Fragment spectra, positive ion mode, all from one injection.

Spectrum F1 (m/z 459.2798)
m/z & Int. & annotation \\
133.085 & 1.000 & C6H13O3+ \\
459.276 & 0.922 & precursor \\
177.111 & 0.810 & C8H17O4+ \\
89.060 & 0.604 & C4H9O2+ \\
221.134 & 0.243 & C17H17+ \\
87.045 & 0.080 & C4H7O2+ \\
275.089 & 0.069 &  \\
107.070 & 0.067 & C4H11O3+ \\
309.190 & 0.063 & C14H29O7+ \\
327.206 & 0.059 &  \\
Identity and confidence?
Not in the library, but it fragments like Nonaethylene glycol (OCCOCCOCCOCCOCCOCCOCCOCCOCCO) offset by +44.0262 = +C2H4O. That gives C20H42O11 ([M+H]+). The scaffold is a hypothesis. It comes off at 2.5 min.

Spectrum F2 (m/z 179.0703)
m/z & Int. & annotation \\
179.071 & 1.000 & precursor \\
147.044 & 0.351 & C9H7O2+ (loss of CH4O) \\
161.060 & 0.137 & C10H9O2+ (loss of H2O) \\
119.048 & 0.092 & C8H7O+ (loss of C2H4O2) \\
103.058 & 0.064 &  \\
146.037 & 0.053 & C9H6O2+• \\
91.061 & 0.043 &  \\
118.920 & 0.043 &  \\
157.054 & 0.041 &  \\
118.042 & 0.038 & C8H6O+• \\
What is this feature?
C10H11O3+; most likely C10H10O3 as [M+H]+. No structure assigned. It comes off at 2.9 min.
Possible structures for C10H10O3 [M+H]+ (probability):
  Methyl 4-hydroxycinnamate, COC(=O)C=Cc1ccc(O)cc1, p=0.19
  3-(3-hydroxy-4-methoxyphenyl)prop-2-enal, COc1ccc(C=CC=O)cc1O, p=0.12
  Coniferyl aldehyde, COc1cc(C=CC=O)ccc1O, p=0.05
  none of these, p=0.64

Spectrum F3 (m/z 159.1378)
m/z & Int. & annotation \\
159.138 & 1.000 & precursor \\
89.060 & 0.682 &  \\
103.075 & 0.132 & C5H11O2+ (loss of C4H8) \\
81.073 & 0.093 &  \\
90.062 & 0.079 &  \\
113.022 & 0.079 &  \\
132.987 & 0.079 &  \\
83.049 & 0.073 & C5H7O+ (loss of C4H12O) \\
90.978 & 0.073 &  \\
121.083 & 0.070 &  \\
Annotation?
C9H19O2+; most likely C9H18O2 as [M+H]+. No structure assigned. It comes off at 4.9 min.
Possible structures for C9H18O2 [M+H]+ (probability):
  Perlargonic acid, CCCCCCCCC(=O)O, p=0.39
  Methyl n-octanoate, CCCCCCCC(=O)OC, p=0.07
  Pentyl butyrate, CCCCCOC(=O)CCC, p=0.06
  none of these, p=0.48

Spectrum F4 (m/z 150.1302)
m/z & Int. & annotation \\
150.127 & 1.000 & precursor \\
135.104 & 0.128 & C9H13N+• \\
105.033 & 0.122 &  \\
134.092 & 0.009 &  \\
What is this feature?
Composition C10H16N+; not identified further. It comes off at 5.2 min.

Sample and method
Source: Homo sapiens
Acquired on: maXis
Material: feces
Study: Danone fermentation study
